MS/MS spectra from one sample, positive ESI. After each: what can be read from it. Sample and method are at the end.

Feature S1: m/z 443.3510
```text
145.102 / 0.33 = C11H13+
159.117 / 0.29 = C12H15+
161.134 / 0.28 = C12H17+
199.149 / 0.36 = C15H19+
201.163 / 0.24 = C15H21+
213.165 / 0.40 = C16H21+
227.179 / 0.24 = C17H23+
255.210 / 0.54 = C19H27+
423.325 / 0.26
425.340 / 1.00 = C29H45O2+ loss of H2O
```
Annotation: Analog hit: Trihydroxycoprostane | CC(C)CCCC(C)C1CCC2C3C(O)CC4CC(O)CCC4(C)C3CC(O)C12C | [M+H-2H2O]+ | delta +58.0055 | +C2H2O2. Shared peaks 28, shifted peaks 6. That gives C29H47O3+. The link is tentative. Retention 6.1 min.

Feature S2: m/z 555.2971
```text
399.321 / 0.02
457.329 / 0.25 = C27H46NaO4+ loss of H2O4S
458.332 / 0.07
473.324 / 0.07 = C27H46NaO5+ loss of H2O3S
474.325 / 0.02
475.338 / 1.00 = C27H48NaO5+ loss of SO3
476.341 / 0.32
477.348 / 0.04
493.352 / 0.02
553.244 / 0.01
```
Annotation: C27H48NaO8S+; most likely C27H48O8S as [M+Na]+. No structure assigned. Likely class: Steroids and steroid derivatives. Estimated probability 1.00. Retention 4.8 min.

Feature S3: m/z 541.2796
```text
367.298 / 0.03
385.304 / 0.03
413.304 / 0.03
425.304 / 0.03
443.311 / 1.00 = C26H44NaO4+ loss of H2O4S
444.315 / 0.26
445.315 / 0.04
461.322 / 0.99 = C26H46NaO5+ loss of SO3
462.325 / 0.27
463.332 / 0.04
```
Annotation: [M+Na]+ of C26H46O8S; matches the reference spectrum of CC(CCC(CCO)OS(=O)(=O)O)C1CCC2C3C(O)CC4CC(O)CCC4(C)C3CC(O)C12C. Compound class: Steroids and steroid derivatives. Retention 4.6 min.

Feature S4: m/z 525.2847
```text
253.190 / 0.01
351.298 / 0.02
427.316 / 1.00 = C26H44NaO3+ loss of H2O4S
428.319 / 0.29
429.324 / 0.05
445.327 / 0.31 = C26H46NaO4+ loss of SO3
446.329 / 0.08
447.335 / 0.02
463.338 / 0.02
```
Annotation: C26H46NaO7S+; most likely C26H46O7S as [M+Na]+. No structure assigned. Likely class: Steroids and steroid derivatives. Estimated probability 0.97. Retention 5.0 min.

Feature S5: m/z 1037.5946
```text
367.297 / 0.20 = C26H39O+
385.309 / 0.62 = C26H41O2+
403.318 / 1.00 = C26H43O3+
404.323 / 0.28
421.329 / 0.40 = C26H45O4+
439.340 / 0.56
483.277 / 0.34
877.678 / 0.54
878.682 / 0.34
957.634 / 0.35 = C52H93O13S+ loss of SO3
```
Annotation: Composition C52H93O16S2+; not identified further. Likely class: Steroids and steroid derivatives. Estimated probability 0.99. Retention 4.5 min.

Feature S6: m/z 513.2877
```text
107.088 / 0.33
159.120 / 0.35 = C9H19S+
171.119 / 0.31 = C10H19S+
213.164 / 0.25 = C16H21+
253.195 / 0.75 = C19H25+
254.202 / 0.40
255.210 / 0.86 = C19H27+
256.218 / 0.21
397.309 / 0.69
399.325 / 1.00
```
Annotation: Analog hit: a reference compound | CC(CCCC(C)(O)COS(=O)(=O)O)C1CCC2C3C(O)CC4CC(O)CCC4(C)C3CC(O)C12C | [M+H-2H2O]+ | delta +15.9949 | +O. (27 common, 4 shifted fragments) Ion formula C27H45O7S+. The scaffold is a hypothesis. Retention 4.8 min.

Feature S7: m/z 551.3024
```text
142.931 / 0.03
453.335 / 0.22 = C28H46NaO3+ loss of H2O4S
454.326 / 0.08
469.311 / 0.12
471.197 / 0.04
471.341 / 1.00 = C28H48NaO4+ loss of SO3
472.303 / 0.06
472.350 / 0.30
473.359 / 0.11
487.342 / 0.04
```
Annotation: C28H48NaO7S+; most likely C28H48O7S as [M+Na]+. No structure assigned. Likely class: Steroids and steroid derivatives. Estimated probability 0.96. Retention 5.5 min.

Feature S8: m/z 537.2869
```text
381.313 / 0.02
421.300 / 0.01
439.317 / 0.15 = C27H44NaO3+ loss of H2O4S
440.318 / 0.04
441.333 / 0.14 = C27H46NaO3+ loss of O4S
442.336 / 0.04
455.307 / 0.02
457.327 / 1.00 = C27H46NaO4+ loss of SO3
458.331 / 0.30
459.339 / 0.08
```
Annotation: C27H46NaO7S+; most likely C27H46O7S as [M+Na]+. No structure assigned. Likely class: Steroids and steroid derivatives. Estimated probability 0.99. Retention 5.3 min.

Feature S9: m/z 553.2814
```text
254.203 / 0.01
398.283 / 0.01
455.314 / 0.14 = C27H44NaO4+ loss of H2O4S
456.316 / 0.06
457.323 / 0.01
473.195 / 0.02
473.323 / 1.00 = C27H46NaO5+ loss of SO3
474.325 / 0.28
475.333 / 0.04
```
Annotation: C27H46NaO8S+; most likely C27H46O8S as [M+Na]+. No structure assigned. Likely class: Steroids and steroid derivatives. Estimated probability 0.96. Retention 4.7 min.

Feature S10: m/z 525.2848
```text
253.198 / 0.01
351.303 / 0.03
352.311 / 0.01
427.316 / 1.00 = C26H44NaO3+ loss of H2O4S
428.318 / 0.26
429.323 / 0.04
445.327 / 0.34 = C26H46NaO4+ loss of SO3
446.328 / 0.09
463.334 / 0.03
```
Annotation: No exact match. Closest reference: a known compound, CC(CCC(CCO)OS(=O)(=O)O)C1CCC2C3C(O)CC4CC(O)CCC4(C)C3CC(O)C12C ([M+Na]+ 541.2806), shifted by -15.9949 (-O). (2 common, 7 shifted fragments) Ion C26H46NaO7S+, neutral C26H46O7S. Reads as one oxygen fewer (a deoxy form). The scaffold is a hypothesis. Retention 4.9 min.

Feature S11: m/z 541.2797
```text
367.305 / 0.03
385.310 / 0.03
413.300 / 0.02 = C25H42NaO3+
443.311 / 0.93 = C26H44NaO4+ loss of H2O4S
444.314 / 0.25
445.321 / 0.03
461.323 / 1.00 = C26H46NaO5+ loss of SO3
462.327 / 0.25
463.333 / 0.04
539.235 / 0.02
```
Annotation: Level 2: C26H46O8S | [M+Na]+ | C(CC(CCO)OS(=O)(=O)O)C(C)C1CCC2C3C(O)CC4CC(O)CCC4(C)C3CC(O)C12C. Class: Steroids and steroid derivatives. Retention 4.5 min.

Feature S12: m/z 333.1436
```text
212.097 / 0.14
213.104 / 0.15 = C13H13N2O+
226.078 / 0.37
227.116 / 0.20
229.100 / 0.10
240.087 / 0.27 = C11H14NO5+ loss of C6H7N
241.098 / 1.00 = C14H13N2O2+ loss of C3H8O3
242.103 / 0.23
255.113 / 0.48 = C15H15N2O2+ loss of C2H6O3
283.111 / 0.24
```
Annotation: C17H21N2O5+; most likely C17H20N2O5 as [M+H]+. No structure assigned. Estimated probability 0.91. Retention 3.7 min.

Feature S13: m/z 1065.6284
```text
381.320 / 0.14 = C24H45OS+
399.323 / 0.96 = C27H43O2+
400.326 / 0.23
417.334 / 1.00 = C27H45O3+
418.338 / 0.25
479.282 / 0.57
480.289 / 0.15
497.289 / 0.64
498.295 / 0.19
515.305 / 0.10
```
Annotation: Composition C54H97O16S2+; not identified further. Likely class: Steroids and steroid derivatives. Estimated probability 1.00. Retention 4.8 min.
Chance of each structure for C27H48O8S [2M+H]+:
- 5b-Cyprinol sulfate, CC(CCCC(CO)COS(=O)(=O)O)C1CCC2C3C(O)CC4CC(O)CCC4(C)C3CC(O)C12C 0.24
- CC(CCCC(CO)COS(=O)(=O)O)C1CCC2C3C(O)CC4CC(O)CCC4(C)C3C(O)CC12C 0.07
- CC(CCCC(C)(O)COS(=O)(=O)O)C1CCC2C3C(O)CC4CC(O)CCC4(C)C3CC(O)C12C 0.03
- other 0.66

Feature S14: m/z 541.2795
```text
214.158 / 0.04
425.298 / 0.03
443.210 / 0.06
443.312 / 1.00 = C26H44NaO4+ loss of H2O4S
444.307 / 0.28
445.321 / 0.04
461.261 / 0.05
461.319 / 0.20 = C26H46NaO5+ loss of SO3
462.333 / 0.09
479.341 / 0.06
```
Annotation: [M+Na]+ of C26H46O8S; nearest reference CC(CCC(CCO)OS(=O)(=O)O)C1CCC2C3C(O)CC4CC(O)CCC4(C)C3CC(O)C12C, or a close isomer. Class: Lipids and lipid-like molecules > Steroids and steroid derivatives. Retention 4.2 min.

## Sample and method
Source given for the study: animalia
Mass spectrometer: maXis
Preparation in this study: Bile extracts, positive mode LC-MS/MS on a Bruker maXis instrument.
Method: positive mode LC-MS/MS, maXis
Material: bile
Project: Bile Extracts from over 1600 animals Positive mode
